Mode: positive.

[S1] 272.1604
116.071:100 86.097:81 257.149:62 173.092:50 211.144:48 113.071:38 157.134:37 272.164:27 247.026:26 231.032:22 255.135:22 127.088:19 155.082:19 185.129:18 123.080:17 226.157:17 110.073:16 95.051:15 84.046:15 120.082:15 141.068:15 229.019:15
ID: Composition C12H22N3O4+; not identified further. Estimated probability 1.00. RT = 0.6 min.
Assigned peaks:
86.097 = C5H12N+
113.071 = C5H9N2O+
116.071 = C5H10NO2+
155.082 = C7H11N2O2+
157.134 = C8H17N2O+
173.092 = C7H13N2O3+ (C5H9NO lost)
185.129 = C9H17N2O2+ (C3H5NO2 lost)
211.144 = C11H19N2O2+ (CH3NO2 lost)
255.135 = C12H19N2O4+ (NH3 lost)
272.164 = C12H22N3O4+ (precursor)

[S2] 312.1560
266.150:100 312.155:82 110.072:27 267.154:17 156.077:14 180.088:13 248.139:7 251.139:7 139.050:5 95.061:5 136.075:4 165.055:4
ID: Level 3: related to the [M+H]+ ion of a known compound, CCCC(C)NC(Cc1cnc[nH]1)C(=O)O, with +C3H2O3 (+86.0004 Da). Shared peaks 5, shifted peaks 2. Ion C14H22N3O5+, neutral C14H21N3O5. The link is tentative. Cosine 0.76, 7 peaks. RT = 0.8 min.
Assigned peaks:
95.061 = C5H7N2+
110.072 = C5H8N3+
156.077 = C6H10N3O2+
266.150 = C13H20N3O3+ (CH2O2 lost)
312.155 = C14H22N3O5+ (precursor)

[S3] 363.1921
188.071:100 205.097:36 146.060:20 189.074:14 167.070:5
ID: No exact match. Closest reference: Trp-C7:0, CCCCCCC(=O)NC(Cc1c[nH]c2ccccc12)C(=O)O ([M+H]+ 317.1860), shifted by +46.0055 (+CH2O2). 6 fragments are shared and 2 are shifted. So [M+H]+ of C19H26N2O5. The scaffold is a hypothesis. RT = 1.1 min.
Assigned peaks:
146.060 = C9H8NO+
188.071 = C11H10NO2+
205.097 = C11H13N2O2+

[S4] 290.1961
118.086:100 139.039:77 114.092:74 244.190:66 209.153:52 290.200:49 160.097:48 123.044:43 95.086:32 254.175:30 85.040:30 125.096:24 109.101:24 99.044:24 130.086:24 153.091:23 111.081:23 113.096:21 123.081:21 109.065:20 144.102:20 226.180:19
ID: Ion C14H28NO5+, likely [M+H]+ of C14H27NO5; structure open. Likely class: Carboxylic acids and derivatives. Estimated probability 0.91. RT = 2.4 min.
Assigned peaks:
95.086 = C7H11+
99.044 = C5H7O2+
109.065 = C7H9O+
109.101 = C8H13+
111.081 = C7H11O+
113.096 = C7H13O+
114.092 = C6H12NO+
118.086 = C5H12NO2+
123.044 = C7H7O2+
130.086 = C6H12NO2+
139.039 = C7H7O3+
144.102 = C7H14NO2+
153.091 = C9H13O2+
160.097 = C7H14NO3+
209.153 = C13H21O2+ (CH7NO3 lost)
226.180 = C13H24NO2+ (CH2O2 + H2O lost)
244.190 = C13H26NO3+ (CH2O2 lost)
254.175 = C14H24NO3+ (2 H2O lost)
290.200 = C14H28NO5+ (precursor)

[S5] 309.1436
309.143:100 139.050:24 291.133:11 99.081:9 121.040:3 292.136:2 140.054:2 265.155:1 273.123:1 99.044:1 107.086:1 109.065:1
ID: Best formula C15H20N2O5 as [M+H]+; not identified further. RT = 2.7 min.
Assigned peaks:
99.044 = C5H7O2+
99.081 = C6H11O+
107.086 = C8H11+
109.065 = C7H9O+
121.040 = C6H5N2O+
139.050 = C6H7N2O2+
265.155 = C14H21N2O3+ (CO2 lost)
273.123 = C15H17N2O3+ (2 H2O lost)
291.133 = C15H19N2O4+ (H2O lost)
309.143 = C15H21N2O5+ (precursor)

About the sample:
Listed for the study as a whole: Homo sapiens, environmental samples
Instrument: Orbitrap (Q-Exactive)
Preparation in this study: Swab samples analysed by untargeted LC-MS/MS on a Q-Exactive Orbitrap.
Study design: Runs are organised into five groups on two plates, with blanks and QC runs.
Material: swab
